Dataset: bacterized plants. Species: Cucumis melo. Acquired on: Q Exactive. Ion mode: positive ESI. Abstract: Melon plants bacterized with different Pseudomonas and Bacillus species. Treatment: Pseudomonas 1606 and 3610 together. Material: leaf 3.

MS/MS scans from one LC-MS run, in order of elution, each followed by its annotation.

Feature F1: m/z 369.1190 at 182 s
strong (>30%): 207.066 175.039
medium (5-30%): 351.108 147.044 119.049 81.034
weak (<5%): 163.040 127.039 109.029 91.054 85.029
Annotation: Ion formula C17H21O9+; adduct and structure open. Likely class: Cinnamic acids and derivatives.
Peak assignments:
- 81.034 = C5H5O+
- 109.029 = C6H5O2+
- 119.049 = C8H7O+
- 147.044 = C9H7O2+
- 163.040 = C9H7O3+
- 175.039 = C10H7O3+
- 207.066 = C11H11O4+
- 351.108 = C17H19O8+ (loss of H2O)

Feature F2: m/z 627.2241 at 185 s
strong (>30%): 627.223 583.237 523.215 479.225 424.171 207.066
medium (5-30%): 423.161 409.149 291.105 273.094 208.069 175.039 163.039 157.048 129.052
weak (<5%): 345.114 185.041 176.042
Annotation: Unassigned.

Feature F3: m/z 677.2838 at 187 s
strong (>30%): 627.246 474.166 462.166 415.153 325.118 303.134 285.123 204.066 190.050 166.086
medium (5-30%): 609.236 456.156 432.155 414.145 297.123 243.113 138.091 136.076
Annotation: C35H41N4O10+; most likely C35H40N4O10 as [M+H]+. No structure assigned. Likely class: Tetrapyrroles and derivatives.
Peak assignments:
- 136.076 = C8H10NO+
- 138.091 = C8H12NO+
- 166.086 = C9H12NO2+
- 190.050 = C10H8NO3+
- 204.066 = C11H10NO3+
- 243.113 = C14H15N2O2+
- 285.123 = C16H17N2O3+
- 297.123 = C17H17N2O3+
- 303.134 = C16H19N2O4+
- 325.118 = C18H17N2O4+
- 414.145 = C24H20N3O4+
- 432.155 = C24H22N3O5+
- 456.156 = C26H22N3O5+
- 462.166 = C25H24N3O6+
- 474.166 = C26H24N3O6+
- 609.236 = C34H33N4O7+ (loss of CH8O3)
- 627.246 = C34H35N4O8+ (loss of CH6O2)

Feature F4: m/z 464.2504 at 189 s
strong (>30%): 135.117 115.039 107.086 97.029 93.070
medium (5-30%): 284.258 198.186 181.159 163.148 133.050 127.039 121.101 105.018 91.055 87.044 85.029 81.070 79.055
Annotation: Level 3: C21H34O10 | [M+NH4]+ | CC1(C)C2CC=C(COC3OC(COC4OCC(O)(CO)C4O)C(O)C(O)C3O)C1C2 or isomer.
Peak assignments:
- 79.055 = C6H7+
- 81.070 = C6H9+
- 85.029 = C4H5O2+
- 87.044 = C4H7O2+
- 91.055 = C7H7+
- 93.070 = C7H9+
- 97.029 = C5H5O2+
- 107.086 = C8H11+
- 115.039 = C5H7O3+
- 127.039 = C6H7O3+
- 133.050 = C5H9O4+
- 135.117 = C10H15+

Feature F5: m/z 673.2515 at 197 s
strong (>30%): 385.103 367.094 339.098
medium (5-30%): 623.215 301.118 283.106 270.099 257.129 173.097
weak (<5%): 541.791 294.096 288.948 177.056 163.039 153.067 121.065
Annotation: C35H37N4O10+; most likely C35H36N4O10 as [M+H]+. No structure assigned. Likely class: Tetrapyrroles and derivatives.
Peak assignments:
- 121.065 = C8H9O+
- 163.039 = C9H7O3+
- 173.097 = C12H13O+
- 177.056 = C10H9O3+
- 257.129 = C15H17N2O2+
- 301.118 = C16H17N2O4+
- 339.098 = C18H15N2O5+
- 367.094 = C19H15N2O6+
- 385.103 = C19H17N2O7+
- 623.215 = C34H31N4O8+ (loss of CH6O2)

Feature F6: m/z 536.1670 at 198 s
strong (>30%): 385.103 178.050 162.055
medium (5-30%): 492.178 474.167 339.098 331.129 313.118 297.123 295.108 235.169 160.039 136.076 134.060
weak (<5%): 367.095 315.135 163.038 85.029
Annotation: Unassigned.

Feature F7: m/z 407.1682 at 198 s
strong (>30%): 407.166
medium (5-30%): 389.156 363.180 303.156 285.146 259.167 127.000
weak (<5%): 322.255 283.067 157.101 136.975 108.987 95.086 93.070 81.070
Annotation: C19H28NaO8+; most likely C19H28O8 as [M+Na]+. No structure assigned.
Peak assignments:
- 81.070 = C6H9+
- 93.070 = C7H9+
- 95.086 = C7H11+
- 127.000 = C3H4NaO4+
- 157.101 = C12H13+
- 259.167 = C15H24NaO2+
- 285.146 = C16H22NaO3+
- 303.156 = C16H24NaO4+
- 407.166 = precursor

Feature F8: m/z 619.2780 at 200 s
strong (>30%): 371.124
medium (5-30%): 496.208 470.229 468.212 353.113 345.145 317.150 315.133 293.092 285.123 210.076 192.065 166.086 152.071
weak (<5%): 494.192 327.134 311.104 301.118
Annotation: Unknown.

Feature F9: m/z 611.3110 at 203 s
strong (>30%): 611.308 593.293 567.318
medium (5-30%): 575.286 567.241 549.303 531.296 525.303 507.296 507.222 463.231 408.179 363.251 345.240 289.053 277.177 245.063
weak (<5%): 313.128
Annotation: No confident match or formula.

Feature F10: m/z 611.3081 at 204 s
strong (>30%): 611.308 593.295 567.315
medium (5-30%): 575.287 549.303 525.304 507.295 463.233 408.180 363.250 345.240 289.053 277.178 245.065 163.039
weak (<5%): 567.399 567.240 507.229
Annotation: C29H48NaO12+; most likely C29H48O12 as [M+Na]+. No structure assigned.
Peak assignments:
- 163.039 = C9H7O3+
- 277.178 = C15H26NaO3+
- 289.053 = C9H14NaO9+
- 345.240 = C20H34NaO3+
- 363.250 = C20H36NaO4+
- 525.304 = C26H46NaO9+ (loss of C3H2O3)
- 549.303 = C28H46NaO9+ (loss of CH2O3)
- 567.240 = C26H40NaO12+ (loss of C3H8)
- 567.315 = C28H48NaO10+ (loss of CO2)
- 593.295 = C29H46NaO11+ (loss of H2O)
- 611.308 = precursor

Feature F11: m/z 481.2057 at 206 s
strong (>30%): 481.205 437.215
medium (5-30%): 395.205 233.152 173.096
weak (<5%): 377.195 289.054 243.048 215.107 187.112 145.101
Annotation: C22H34NaO10+; most likely C22H34O10 as [M+Na]+. No structure assigned.
Candidates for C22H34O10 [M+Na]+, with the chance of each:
- 29% CC1=CC(=O)CC(C)(C)C1CCC(C)OC1OC(COC(=O)CC(=O)O)C(O)C(O)C1O
- 71% not listed
Peak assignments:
- 173.096 = C12H13O+
- 215.107 = C14H15O2+
- 233.152 = C13H22NaO2+
- 395.205 = C19H32NaO7+ (loss of C3H2O3)
- 437.215 = C21H34NaO8+ (loss of CO2)
- 481.205 = precursor

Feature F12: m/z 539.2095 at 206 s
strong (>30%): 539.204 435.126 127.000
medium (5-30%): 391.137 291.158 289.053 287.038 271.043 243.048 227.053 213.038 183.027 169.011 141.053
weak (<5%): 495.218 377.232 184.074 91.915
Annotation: Unassigned.

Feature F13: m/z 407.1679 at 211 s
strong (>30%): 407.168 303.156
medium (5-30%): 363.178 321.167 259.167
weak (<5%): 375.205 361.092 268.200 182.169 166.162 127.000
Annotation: C19H28NaO8+; most likely C19H28O8 as [M+Na]+. No structure assigned.
Peak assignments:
- 259.167 = C15H24NaO2+
- 303.156 = C16H24NaO4+
- 321.167 = C16H26NaO5+ (loss of C3H2O3)
- 363.178 = C18H28NaO6+ (loss of CO2)
- 407.168 = precursor

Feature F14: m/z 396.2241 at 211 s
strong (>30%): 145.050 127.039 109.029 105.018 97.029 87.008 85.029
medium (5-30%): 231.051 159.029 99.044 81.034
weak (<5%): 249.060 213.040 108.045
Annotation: C17H34NO9+; most likely C17H30O9 as [M+NH4]+. No structure assigned.
Candidates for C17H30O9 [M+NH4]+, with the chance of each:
- 17% CCCCCCCCOC1OC(COC(=O)CC(=O)O)C(O)C(O)C1O (in silico)
- 83% not listed
Peak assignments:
- 81.034 = C5H5O+
- 85.029 = C4H5O2+
- 87.008 = C3H3O3+
- 97.029 = C5H5O2+
- 99.044 = C5H7O2+
- 105.018 = C3H5O4+
- 109.029 = C6H5O2+
- 127.039 = C6H7O3+
- 145.050 = C6H9O4+
- 159.029 = C6H7O5+

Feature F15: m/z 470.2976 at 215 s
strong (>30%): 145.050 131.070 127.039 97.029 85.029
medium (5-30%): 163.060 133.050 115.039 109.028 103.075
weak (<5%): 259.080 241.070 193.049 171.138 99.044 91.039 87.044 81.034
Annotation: Level 3: related to the [M+NH4]+ ion of 2-octoxy-6-[[(2S,3R,4S,5R)-3,4,5-trihydroxyoxan-2-yl]oxymethyl]oxane-3,4,5-triol, CCCCCCCCOC1OC(COC2OCC(O)C(O)C2O)C(O)C(O)C1O, with +C2H4 (+28.0313 Da). 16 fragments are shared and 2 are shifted. Likely C21H40O10, observed as [M+NH4]+. The scaffold is a hypothesis.
Peak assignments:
- 81.034 = C5H5O+
- 85.029 = C4H5O2+
- 87.044 = C4H7O2+
- 91.039 = C3H7O3+
- 97.029 = C5H5O2+
- 99.044 = C5H7O2+
- 103.075 = C5H11O2+
- 109.028 = C6H5O2+
- 115.039 = C5H7O3+
- 127.039 = C6H7O3+
- 131.070 = C6H11O3+
- 133.050 = C5H9O4+
- 145.050 = C6H9O4+
- 163.060 = C6H11O5+
- 193.049 = C10H9O4+
- 241.070 = C11H13O6+

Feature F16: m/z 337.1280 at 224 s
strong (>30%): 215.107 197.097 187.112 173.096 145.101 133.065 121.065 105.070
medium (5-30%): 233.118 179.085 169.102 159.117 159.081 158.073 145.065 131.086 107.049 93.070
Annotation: Ion formula C17H21O7+; adduct and structure open.
Peak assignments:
- 93.070 = C7H9+
- 105.070 = C8H9+
- 107.049 = C7H7O+
- 121.065 = C8H9O+
- 131.086 = C10H11+
- 133.065 = C9H9O+
- 145.065 = C10H9O+
- 145.101 = C11H13+
- 158.073 = C11H10O+•
- 159.081 = C11H11O+
- 159.117 = C12H15+
- 169.102 = C13H13+
- 173.096 = C12H13O+
- 179.085 = C14H11+
- 187.112 = C13H15O+
- 197.097 = C14H13O+
- 215.107 = C14H15O2+
- 233.118 = C14H17O3+

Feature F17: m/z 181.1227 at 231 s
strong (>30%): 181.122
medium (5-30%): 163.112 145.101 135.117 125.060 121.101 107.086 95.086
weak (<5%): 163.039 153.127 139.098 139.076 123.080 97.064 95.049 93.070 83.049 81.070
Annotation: Neutral formula C11H16O2 ([M+H]+); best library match Dihydroactinidiolide, SMILES CC1(C)CCCC2(C)OC(=O)C=C12.
Peak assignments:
- 81.070 = C6H9+
- 93.070 = C7H9+ (loss of C4H8O2)
- 95.086 = C7H11+ (loss of C4H6O2)
- 97.064 = C6H9O+ (loss of C5H8O)
- 107.086 = C8H11+ (loss of C3H6O2)
- 121.101 = C9H13+ (loss of C2H4O2)
- 123.080 = C8H11O+ (loss of C3H6O)
- 125.060 = C7H9O2+ (loss of C4H8)
- 135.117 = C10H15+ (loss of CH2O2)
- 139.076 = C8H11O2+ (loss of C3H6)
- 145.101 = C11H13+ (loss of 2 H2O)
- 153.127 = C10H17O+ (loss of CO)
- 163.112 = C11H15O+ (loss of H2O)
- 181.122 = precursor

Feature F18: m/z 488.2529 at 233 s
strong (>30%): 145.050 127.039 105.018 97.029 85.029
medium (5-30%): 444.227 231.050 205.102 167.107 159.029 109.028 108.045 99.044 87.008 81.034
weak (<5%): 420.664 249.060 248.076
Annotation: C23H38NO10+; most likely C23H34O10 as [M+NH4]+. No structure assigned.
Candidates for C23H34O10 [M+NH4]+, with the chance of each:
- 10% CC(C)(C)c1cc(OC2OC(COC(=O)CC(=O)O)C(O)C(O)C2O)cc(C(C)(C)C)c1O (in silico)
- 90% not listed
Peak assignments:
- 81.034 = C5H5O+
- 85.029 = C4H5O2+
- 87.008 = C3H3O3+
- 97.029 = C5H5O2+
- 99.044 = C5H7O2+
- 105.018 = C3H5O4+
- 109.028 = C6H5O2+
- 127.039 = C6H7O3+
- 145.050 = C6H9O4+
- 159.029 = C6H7O5+
- 167.107 = C10H15O2+
- 205.102 = C16H13+
- 231.050 = C9H11O7+
- 248.076 = C9H14NO7+
- 249.060 = C9H13O8+

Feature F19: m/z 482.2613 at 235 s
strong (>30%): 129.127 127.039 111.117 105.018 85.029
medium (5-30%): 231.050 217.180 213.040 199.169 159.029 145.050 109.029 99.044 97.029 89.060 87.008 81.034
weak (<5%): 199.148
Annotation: C21H40NO11+; most likely C21H36O11 as [M+NH4]+. No structure assigned.
Peak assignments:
- 81.034 = C5H5O+
- 85.029 = C4H5O2+
- 87.008 = C3H3O3+
- 89.060 = C4H9O2+
- 97.029 = C5H5O2+
- 99.044 = C5H7O2+
- 105.018 = C3H5O4+
- 109.029 = C6H5O2+
- 111.117 = C8H15+
- 127.039 = C6H7O3+
- 129.127 = C8H17O+
- 145.050 = C6H9O4+
- 159.029 = C6H7O5+
- 199.169 = C12H23O2+
- 213.040 = C9H9O6+
- 217.180 = C12H25O3+
- 231.050 = C9H11O7+

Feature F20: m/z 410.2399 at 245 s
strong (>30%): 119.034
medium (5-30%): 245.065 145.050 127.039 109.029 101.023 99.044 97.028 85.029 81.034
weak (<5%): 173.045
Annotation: C18H36NO9+; most likely C18H32O9 as [M+NH4]+. No structure assigned.
Peak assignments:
- 81.034 = C5H5O+
- 85.029 = C4H5O2+
- 97.028 = C5H5O2+
- 99.044 = C5H7O2+
- 101.023 = C4H5O3+
- 109.029 = C6H5O2+
- 119.034 = C4H7O4+
- 127.039 = C6H7O3+
- 145.050 = C6H9O4+

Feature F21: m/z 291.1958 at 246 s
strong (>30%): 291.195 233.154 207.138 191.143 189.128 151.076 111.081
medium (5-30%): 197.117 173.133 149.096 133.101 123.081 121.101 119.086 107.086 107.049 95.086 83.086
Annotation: Ion formula C18H27O3+; adduct and structure open.
Peak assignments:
- 83.086 = C6H11+
- 95.086 = C7H11+
- 107.049 = C7H7O+
- 107.086 = C8H11+
- 111.081 = C7H11O+
- 119.086 = C9H11+
- 121.101 = C9H13+
- 123.081 = C8H11O+
- 133.101 = C10H13+
- 149.096 = C10H13O+
- 151.076 = C9H11O2+
- 173.133 = C13H17+
- 189.128 = C13H17O+
- 191.143 = C13H19O+
- 197.117 = C11H17O3+ (loss of C7H10)
- 207.138 = C13H19O2+ (loss of C5H8O)
- 233.154 = C15H21O2+ (loss of C3H6O)
- 291.195 = precursor

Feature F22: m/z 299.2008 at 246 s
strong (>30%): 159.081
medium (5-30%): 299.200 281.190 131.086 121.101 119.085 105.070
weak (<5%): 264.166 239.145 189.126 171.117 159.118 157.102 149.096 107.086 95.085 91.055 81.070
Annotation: Ion formula C20H27O2+; adduct and structure open.
Peak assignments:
- 105.070 = C8H9+
- 107.086 = C8H11+
- 119.085 = C9H11+
- 121.101 = C9H13+
- 131.086 = C10H11+
- 159.081 = C11H11O+
- 281.190 = C20H25O+ (loss of H2O)
- 299.200 = precursor

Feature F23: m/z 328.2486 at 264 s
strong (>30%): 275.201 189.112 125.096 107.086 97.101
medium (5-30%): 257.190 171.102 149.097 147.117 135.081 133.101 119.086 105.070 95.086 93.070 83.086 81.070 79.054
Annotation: Ion formula C18H34NO4+; adduct and structure open.
Peak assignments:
- 79.054 = C6H7+
- 81.070 = C6H9+
- 83.086 = C6H11+
- 93.070 = C7H9+
- 95.086 = C7H11+
- 97.101 = C7H13+
- 105.070 = C8H9+
- 107.086 = C8H11+
- 119.086 = C9H11+
- 125.096 = C8H13O+
- 133.101 = C10H13+
- 135.081 = C9H11O+
- 147.117 = C11H15+
- 149.097 = C10H13O+
- 171.102 = C9H15O3+
- 189.112 = C9H17O4+
- 257.190 = C18H25O+ (loss of H9NO3)
- 275.201 = C18H27O2+ (loss of 2 H2O + NH3)

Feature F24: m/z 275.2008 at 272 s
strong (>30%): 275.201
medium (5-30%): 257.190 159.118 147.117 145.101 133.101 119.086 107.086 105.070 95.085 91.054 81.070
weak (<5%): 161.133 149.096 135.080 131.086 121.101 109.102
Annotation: Ion formula C18H27O2+; adduct and structure open.
Peak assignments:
- 81.070 = C6H9+
- 91.054 = C7H7+
- 95.085 = C7H11+
- 105.070 = C8H9+
- 107.086 = C8H11+
- 109.102 = C8H13+
- 119.086 = C9H11+
- 121.101 = C9H13+
- 131.086 = C10H11+
- 133.101 = C10H13+
- 135.080 = C9H11O+
- 145.101 = C11H13+
- 147.117 = C11H15+
- 149.096 = C10H13O+
- 159.118 = C12H15+
- 161.133 = C12H17+
- 257.190 = C18H25O+ (loss of H2O)
- 275.201 = precursor

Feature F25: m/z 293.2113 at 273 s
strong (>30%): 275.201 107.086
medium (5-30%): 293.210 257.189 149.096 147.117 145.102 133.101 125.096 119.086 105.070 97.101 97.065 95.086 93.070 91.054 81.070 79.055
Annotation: C18H29O3+; most likely C18H28O3 as [M+H]+. No structure assigned.
Candidates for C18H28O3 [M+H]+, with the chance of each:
- 8% 10-OPDA, CCC=CCC1C=CC(=O)C1CCCCCCCC(=O)O
- 8% 8-[3-oxo-2-[(E)-pent-2-enyl]cyclopenten-1-yl]octanoic acid, CCC=CCC1=C(CCCCCCCC(=O)O)CCC1=O
- 84% not listed
Peak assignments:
- 79.055 = C6H7+
- 81.070 = C6H9+
- 91.054 = C7H7+
- 93.070 = C7H9+
- 95.086 = C7H11+
- 97.065 = C6H9O+
- 97.101 = C7H13+
- 105.070 = C8H9+
- 107.086 = C8H11+
- 119.086 = C9H11+
- 125.096 = C8H13O+
- 133.101 = C10H13+
- 145.102 = C11H13+
- 147.117 = C11H15+
- 149.096 = C10H13O+
- 257.189 = C18H25O+ (loss of 2 H2O)
- 275.201 = C18H27O2+ (loss of H2O)
- 293.210 = precursor

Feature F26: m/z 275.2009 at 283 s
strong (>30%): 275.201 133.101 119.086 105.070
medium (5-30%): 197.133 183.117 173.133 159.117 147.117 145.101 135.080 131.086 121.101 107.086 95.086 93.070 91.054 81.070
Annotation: Ion formula C18H27O2+; adduct and structure open.
Peak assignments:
- 81.070 = C6H9+
- 91.054 = C7H7+
- 93.070 = C7H9+
- 95.086 = C7H11+
- 105.070 = C8H9+
- 107.086 = C8H11+
- 119.086 = C9H11+
- 121.101 = C9H13+
- 131.086 = C10H11+
- 133.101 = C10H13+
- 135.080 = C9H11O+
- 145.101 = C11H13+
- 147.117 = C11H15+
- 159.117 = C12H15+
- 173.133 = C13H17+
- 197.133 = C15H17+ (loss of C3H10O2)
- 275.201 = precursor

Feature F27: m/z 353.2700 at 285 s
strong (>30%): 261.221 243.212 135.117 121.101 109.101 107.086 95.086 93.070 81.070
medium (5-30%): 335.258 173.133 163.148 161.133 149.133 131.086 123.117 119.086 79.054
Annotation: Ion formula C21H37O4+; adduct and structure open.
Peak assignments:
- 79.054 = C6H7+
- 81.070 = C6H9+
- 93.070 = C7H9+
- 95.086 = C7H11+
- 107.086 = C8H11+
- 109.101 = C8H13+
- 119.086 = C9H11+
- 121.101 = C9H13+
- 123.117 = C9H15+
- 131.086 = C10H11+
- 135.117 = C10H15+
- 149.133 = C11H17+
- 161.133 = C12H17+
- 163.148 = C12H19+
- 173.133 = C13H17+
- 243.212 = C18H27+
- 261.221 = C18H29O+ (loss of C3H8O3)
- 335.258 = C21H35O3+ (loss of H2O)

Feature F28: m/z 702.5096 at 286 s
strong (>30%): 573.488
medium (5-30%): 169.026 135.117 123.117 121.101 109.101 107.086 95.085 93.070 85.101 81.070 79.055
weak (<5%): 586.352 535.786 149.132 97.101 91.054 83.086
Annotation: Ion formula C38H73NO8P+; adduct and structure open.
Peak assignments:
- 79.055 = C6H7+
- 81.070 = C6H9+
- 83.086 = C6H11+
- 85.101 = C6H13+
- 93.070 = C7H9+
- 95.085 = C7H11+
- 107.086 = C8H11+
- 109.101 = C8H13+
- 121.101 = C9H13+
- 123.117 = C9H15+
- 135.117 = C10H15+
- 169.026 = C4H10O5P+
- 573.488 = C37H65O4+

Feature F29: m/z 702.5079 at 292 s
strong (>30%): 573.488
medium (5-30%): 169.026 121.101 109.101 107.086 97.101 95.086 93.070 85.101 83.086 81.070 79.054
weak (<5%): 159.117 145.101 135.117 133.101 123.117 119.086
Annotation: Ion formula C38H73NO8P+; adduct and structure open. Likely class: Glycerophospholipids.
Peak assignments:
- 79.054 = C6H7+
- 81.070 = C6H9+
- 83.086 = C6H11+
- 85.101 = C6H13+
- 93.070 = C7H9+
- 95.086 = C7H11+
- 97.101 = C7H13+
- 107.086 = C8H11+
- 109.101 = C8H13+
- 121.101 = C9H13+
- 169.026 = C4H10O5P+
- 573.488 = C37H65O4+
